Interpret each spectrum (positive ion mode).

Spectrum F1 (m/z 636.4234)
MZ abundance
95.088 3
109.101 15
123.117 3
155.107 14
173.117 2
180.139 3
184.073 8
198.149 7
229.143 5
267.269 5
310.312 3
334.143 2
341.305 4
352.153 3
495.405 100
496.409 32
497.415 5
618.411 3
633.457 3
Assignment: Ion formula C32H63NO9P+; adduct and structure open. Likely class: Glycerophospholipids. Confidence 1.00. Observed at 8.6 min.
Assigned peaks: 495.405: C30H55O5+ | 341.305: C21H41O3+ | 267.269: C18H35O+ | 229.143: C12H21O4+ | 198.149: C11H20NO2+ | 184.073: C5H15NO4P+ | 155.107: C9H15O2+ | 109.101: C8H13+

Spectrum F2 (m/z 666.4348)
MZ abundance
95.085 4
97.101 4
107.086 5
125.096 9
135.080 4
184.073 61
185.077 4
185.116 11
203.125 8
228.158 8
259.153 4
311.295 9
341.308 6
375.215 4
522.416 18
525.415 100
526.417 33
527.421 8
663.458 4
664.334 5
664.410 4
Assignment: Ion formula C33H65NO10P+; adduct and structure open. Likely class: Glycerophospholipids. Confidence 0.98. Observed at 8.8 min.
Assigned peaks: 525.415: C31H57O6+ | 522.416: C31H56NO5+ | 311.295: C20H39O2+ | 259.153: C13H23O5+ | 185.116: C10H17O3+ | 184.073: C5H15NO4P+ | 135.080: C9H11O+ | 125.096: C8H13O+ | 107.086: C8H11+ | 97.101: C7H13+ | 95.085: C7H11+

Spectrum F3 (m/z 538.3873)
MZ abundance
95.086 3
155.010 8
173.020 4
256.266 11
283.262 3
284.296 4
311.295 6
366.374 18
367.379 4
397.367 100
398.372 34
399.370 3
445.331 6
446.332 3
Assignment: lysophosphatidylethanolamine; LPE 22:0; C27H56NO7P; [M+H]+. The spectrum gives chain length, not branching or attachment site. Observed at 8.9 min.
Assigned peaks: 397.367: C25H49O3+ | 366.374: C24H48NO+ | 311.295: C20H39O2+ | 173.020: C3H10O6P+ | 155.010: C3H8O5P+

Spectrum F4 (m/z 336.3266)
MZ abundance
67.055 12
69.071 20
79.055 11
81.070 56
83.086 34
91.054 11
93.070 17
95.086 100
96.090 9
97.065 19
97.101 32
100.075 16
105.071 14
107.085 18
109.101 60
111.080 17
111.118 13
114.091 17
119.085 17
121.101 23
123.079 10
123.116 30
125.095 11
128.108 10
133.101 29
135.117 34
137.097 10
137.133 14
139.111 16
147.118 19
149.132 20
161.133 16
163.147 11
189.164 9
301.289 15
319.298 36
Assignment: Likely formula C22H41NO ([M+H]+, ion C22H42NO+). Confidence 0.94. Observed at 9.3 min.
Assigned peaks: 301.289: C22H37+ (loss of H2O + NH3) | 161.133: C12H17+ | 149.132: C11H17+ | 139.111: C9H15O+ | 137.133: C10H17+ | 137.097: C9H13O+ | 135.117: C10H15+ | 133.101: C10H13+ | 128.108: C7H14NO+ | 123.116: C9H15+ | 123.079: C8H11O+ | 121.101: C9H13+ | 119.085: C9H11+ | 114.091: C6H12NO+ | 111.118: C8H15+ | 111.080: C7H11O+ | 109.101: C8H13+ | 107.085: C8H11+ | 105.071: C8H9+ | 100.075: C5H10NO+ | 97.101: C7H13+ | 97.065: C6H9O+ | 95.086: C7H11+ | 93.070: C7H9+ | 91.054: C7H7+ | 83.086: C6H11+ | 81.070: C6H9+ | 79.055: C6H7+ | 69.071: C5H9+ | 67.055: C5H7+

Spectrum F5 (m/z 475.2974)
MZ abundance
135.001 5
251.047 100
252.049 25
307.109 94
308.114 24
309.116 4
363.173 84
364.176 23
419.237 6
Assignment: Likely formula C28H43O4P ([M+H]+, ion C28H44O4P+). Likely class: Organic phosphoric acids and derivatives. Confidence 0.90. Observed at 8.5 min.
Assigned peaks: 307.109: C16H20O4P+ | 251.047: C12H12O4P+
Structure candidates for C28H43O4P [M+H]+, most likely first: bis(2,4-ditert-butylphenyl) hydrogen phosphate, CC(C)(C)c1ccc(OP(=O)(O)Oc2ccc(C(C)(C)C)cc2C(C)(C)C)c(C(C)(C)C)c1, p=30% | bis(2,6-ditert-butylphenyl) hydrogen phosphate, CC(C)(C)c1cccc(C(C)(C)C)c1OP(=O)(O)Oc1c(C(C)(C)C)cccc1C(C)(C)C, p=7% | CC(C)(C)CC(C)(C)c1ccc(OP(=O)(O)Oc2ccc(C(C)(C)CC(C)(C)C)cc2)cc1, p=4% | bis(3,5-ditert-butylphenyl) hydrogen phosphate, CC(C)(C)c1cc(OP(=O)(O)Oc2cc(C(C)(C)C)cc(C(C)(C)C)c2)cc(C(C)(C)C)c1, p=3% | none of these, p=56%

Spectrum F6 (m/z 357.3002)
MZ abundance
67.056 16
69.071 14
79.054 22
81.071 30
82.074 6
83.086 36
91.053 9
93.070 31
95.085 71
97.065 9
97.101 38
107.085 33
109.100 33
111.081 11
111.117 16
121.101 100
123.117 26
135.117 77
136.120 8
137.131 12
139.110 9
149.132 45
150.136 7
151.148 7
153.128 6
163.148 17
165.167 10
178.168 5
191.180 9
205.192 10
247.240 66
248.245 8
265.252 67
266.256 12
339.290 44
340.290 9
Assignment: MG 18:1, C21H40O4, [M+H]+ (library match). Double-bond position and branching are not determined. Belongs to monoacylglycerol. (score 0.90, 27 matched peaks). Observed at 8.6 min.
Assigned peaks: 339.290: C21H39O3+ (loss of H2O) | 265.252: C18H33O+ (loss of C3H8O3) | 191.180: C14H23+ | 163.148: C12H19+ | 151.148: C11H19+ | 149.132: C11H17+ | 135.117: C10H15+ | 123.117: C9H15+ | 121.101: C9H13+ | 111.117: C8H15+ | 111.081: C7H11O+ | 109.100: C8H13+ | 107.085: C8H11+ | 97.101: C7H13+ | 97.065: C6H9O+ | 95.085: C7H11+ | 93.070: C7H9+ | 83.086: C6H11+ | 79.054: C6H7+

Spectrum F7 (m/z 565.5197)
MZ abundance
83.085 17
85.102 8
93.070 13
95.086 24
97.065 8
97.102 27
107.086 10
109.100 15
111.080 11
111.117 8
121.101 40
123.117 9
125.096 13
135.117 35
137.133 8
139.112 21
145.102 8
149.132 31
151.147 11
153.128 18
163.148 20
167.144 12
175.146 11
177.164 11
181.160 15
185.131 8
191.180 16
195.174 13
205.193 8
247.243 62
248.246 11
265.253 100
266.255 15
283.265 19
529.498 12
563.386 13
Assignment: Ion formula C36H69O4+; adduct and structure open. Likely class: Fatty Acyls. Confidence 1.00. Observed at 9.1 min.
Assigned peaks: 529.498: C36H65O2+ (loss of 2 H2O) | 265.253: C18H33O+ | 247.243: C18H31+ | 195.174: C13H23O+ | 191.180: C14H23+ | 177.164: C13H21+ | 163.148: C12H19+ | 153.128: C10H17O+ | 151.147: C11H19+ | 149.132: C11H17+ | 145.102: C11H13+ | 139.112: C9H15O+ | 137.133: C10H17+ | 135.117: C10H15+ | 125.096: C8H13O+ | 123.117: C9H15+ | 121.101: C9H13+ | 111.117: C8H15+ | 111.080: C7H11O+ | 109.100: C8H13+ | 107.086: C8H11+ | 97.102: C7H13+ | 97.065: C6H9O+ | 95.086: C7H11+ | 93.070: C7H9+ | 85.102: C6H13+ | 83.085: C6H11+

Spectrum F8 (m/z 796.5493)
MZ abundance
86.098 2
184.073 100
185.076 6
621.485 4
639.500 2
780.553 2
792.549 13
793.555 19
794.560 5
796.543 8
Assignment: Likely formula C44H78NO9P ([M+H]+, ion C44H79NO9P+). Likely class: Glycerophospholipids. Confidence 0.91. Observed at 9.4 min.
Assigned peaks: 796.543: C44H79NO9P+ (precursor) | 184.073: C5H15NO4P+

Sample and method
Source given for the study: food metagenome
MS platform: maXis
Preparation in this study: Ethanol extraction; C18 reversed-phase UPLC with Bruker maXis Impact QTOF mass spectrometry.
Method: C18 RP-UPLC, Bruker maXis Impact QTOF
Extract: ethanol
Material: food
Dataset: ONR - Human Diet - QTOF
Keywords: food
Repository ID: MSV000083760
